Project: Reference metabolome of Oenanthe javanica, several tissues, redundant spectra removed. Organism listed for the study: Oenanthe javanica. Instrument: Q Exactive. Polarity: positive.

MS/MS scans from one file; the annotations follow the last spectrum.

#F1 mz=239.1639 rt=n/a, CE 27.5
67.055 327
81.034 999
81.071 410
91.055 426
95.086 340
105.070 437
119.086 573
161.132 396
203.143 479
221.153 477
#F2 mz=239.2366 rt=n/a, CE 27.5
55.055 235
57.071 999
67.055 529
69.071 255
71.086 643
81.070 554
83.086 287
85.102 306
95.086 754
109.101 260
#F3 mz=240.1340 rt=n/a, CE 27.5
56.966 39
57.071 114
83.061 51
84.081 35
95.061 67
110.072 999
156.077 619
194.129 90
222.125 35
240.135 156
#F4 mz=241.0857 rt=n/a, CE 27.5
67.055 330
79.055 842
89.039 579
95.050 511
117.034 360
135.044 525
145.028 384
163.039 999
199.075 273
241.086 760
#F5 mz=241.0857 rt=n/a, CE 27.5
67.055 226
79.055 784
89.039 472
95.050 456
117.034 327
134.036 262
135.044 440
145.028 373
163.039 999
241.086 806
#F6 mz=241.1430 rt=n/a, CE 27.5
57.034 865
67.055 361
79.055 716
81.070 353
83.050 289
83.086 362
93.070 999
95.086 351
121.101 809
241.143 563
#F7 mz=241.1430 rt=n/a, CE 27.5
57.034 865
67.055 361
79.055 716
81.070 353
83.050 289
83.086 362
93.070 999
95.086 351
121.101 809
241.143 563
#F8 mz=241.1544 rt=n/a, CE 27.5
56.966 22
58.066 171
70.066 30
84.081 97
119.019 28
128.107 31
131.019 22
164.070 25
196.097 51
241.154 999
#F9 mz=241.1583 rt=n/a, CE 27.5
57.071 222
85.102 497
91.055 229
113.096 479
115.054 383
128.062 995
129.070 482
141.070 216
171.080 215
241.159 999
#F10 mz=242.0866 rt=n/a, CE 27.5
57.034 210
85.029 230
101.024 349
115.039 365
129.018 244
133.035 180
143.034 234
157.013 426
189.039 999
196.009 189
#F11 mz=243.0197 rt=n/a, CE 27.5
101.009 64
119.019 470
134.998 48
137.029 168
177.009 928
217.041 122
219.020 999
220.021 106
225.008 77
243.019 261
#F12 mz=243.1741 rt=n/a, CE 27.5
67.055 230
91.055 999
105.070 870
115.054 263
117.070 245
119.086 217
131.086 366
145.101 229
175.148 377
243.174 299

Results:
F1 (239.1639): Ion formula C14H23O3+; adduct and structure open.
Annotated peaks: 67.055 = C5H7+; 81.034 = C5H5O+; 81.071 = C6H9+; 91.055 = C7H7+; 95.086 = C7H11+; 105.070 = C8H9+; 119.086 = C9H11+; 161.132 = C12H17+ (loss of C2H6O3); 203.143 = C14H19O+ (loss of 2 H2O); 221.153 = C14H21O2+ (loss of H2O)
F2 (239.2366): Ion formula C16H31O+; adduct and structure open. Class: Fatty Acyls.
Annotated peaks: 55.055 = C4H7+; 57.071 = C4H9+; 67.055 = C5H7+; 69.071 = C5H9+; 71.086 = C5H11+; 81.070 = C6H9+; 83.086 = C6H11+; 85.102 = C6H13+; 95.086 = C7H11+; 109.101 = C8H13+
F3 (240.1340): C11H18N3O3+; most likely C11H17N3O3 as [M+H]+. No structure assigned. Class: Carboxylic acids and derivatives.
Ranked candidates for C11H17N3O3 [M+H]+: CC(C)CC(=O)NC(Cc1cnc[nH]1)C(=O)O (0.11); 3-(1H-imidazol-5-yl)-2-(pentanoylamino)propanoic acid, CCCCC(=O)NC(Cc1cnc[nH]1)C(=O)O (in silico) (0.04); other (0.85)
Annotated peaks: 57.071 = C4H9+; 83.061 = C4H7N2+; 95.061 = C5H7N2+; 110.072 = C5H8N3+; 156.077 = C6H10N3O2+ (loss of C5H8O); 194.129 = C10H16N3O+ (loss of CH2O2); 240.135 = C11H18N3O3+ (precursor)
F4 (241.0857): Ion formula C15H13O3+; adduct and structure open.
Annotated peaks: 67.055 = C5H7+; 79.055 = C6H7+; 89.039 = C7H5+; 95.050 = C6H7O+; 117.034 = C8H5O+; 135.044 = C8H7O2+; 145.028 = C9H5O2+ (loss of C6H8O); 163.039 = C9H7O3+ (loss of C6H6); 199.075 = C13H11O2+ (loss of C2H2O); 241.086 = C15H13O3+ (precursor)
F5 (241.0857): Ion formula C15H13O3+; adduct and structure open.
Annotated peaks: 67.055 = C5H7+; 79.055 = C6H7+; 89.039 = C7H5+; 95.050 = C6H7O+; 117.034 = C8H5O+; 134.036 = C8H6O2+•; 135.044 = C8H7O2+; 145.028 = C9H5O2+ (loss of C6H8O); 163.039 = C9H7O3+ (loss of C6H6); 241.086 = C15H13O3+ (precursor)
F6 (241.1430): Ion formula C13H21O4+; adduct and structure open.
Annotated peaks: 57.034 = C3H5O+; 67.055 = C5H7+; 79.055 = C6H7+; 81.070 = C6H9+; 83.050 = C5H7O+; 83.086 = C6H11+; 93.070 = C7H9+; 95.086 = C7H11+; 121.101 = C9H13+; 241.143 = C13H21O4+ (precursor)
F7 (241.1430): Ion formula C13H21O4+; adduct and structure open.
Annotated peaks: 57.034 = C3H5O+; 67.055 = C5H7+; 79.055 = C6H7+; 81.070 = C6H9+; 83.050 = C5H7O+; 83.086 = C6H11+; 93.070 = C7H9+; 95.086 = C7H11+; 121.101 = C9H13+; 241.143 = C13H21O4+ (precursor)
F8 (241.1544): Ion formula C12H21N2O3+; adduct and structure open.
Annotated peaks: 58.066 = C3H8N+; 70.066 = C4H8N+; 84.081 = C5H10N+; 128.107 = C7H14NO+; 164.070 = C9H10NO2+ (loss of C3H11NO); 196.097 = C10H14NO3+ (loss of C2H7N); 241.154 = C12H21N2O3+ (precursor)
F9 (241.1583): Ion formula C17H21O+; adduct and structure open.
Ranked candidates for C17H22O2 [M+H-H2O]+: 15-hydroxyheptadeca-8,16-dien-11,13-diyn-7-one, C=CC(O)C#CC#CCC=CC(=O)CCCCCC (0.35); other (0.65)
Annotated peaks: 57.071 = C4H9+; 85.102 = C6H13+; 91.055 = C7H7+; 113.096 = C7H13O+; 115.054 = C9H7+; 128.062 = C10H8+•; 129.070 = C10H9+; 141.070 = C11H9+; 171.080 = C12H11O+ (loss of C5H10); 241.159 = C17H21O+ (precursor)
F10 (242.0866): C7H16NO8+; most likely C7H12O8 as [M+NH4]+. No structure assigned.
Annotated peaks: 57.034 = C3H5O+; 85.029 = C4H5O2+; 101.024 = C4H5O3+; 115.039 = C5H7O3+; 129.018 = C5H5O4+; 143.034 = C6H7O4+ (loss of CH9NO4); 157.013 = C6H5O5+ (loss of CH11NO3); 189.039 = C7H9O6+ (loss of 2 H2O + NH3)
F11 (243.0197): No confident match or formula.
F12 (243.1741): Ion formula C17H23O+; adduct and structure open.
Annotated peaks: 67.055 = C5H7+; 91.055 = C7H7+; 105.070 = C8H9+; 115.054 = C9H7+; 117.070 = C9H9+; 119.086 = C9H11+; 131.086 = C10H11+; 145.101 = C11H13+ (loss of C6H10O); 175.148 = C13H19+ (loss of C4H4O); 243.174 = C17H23O+ (precursor)
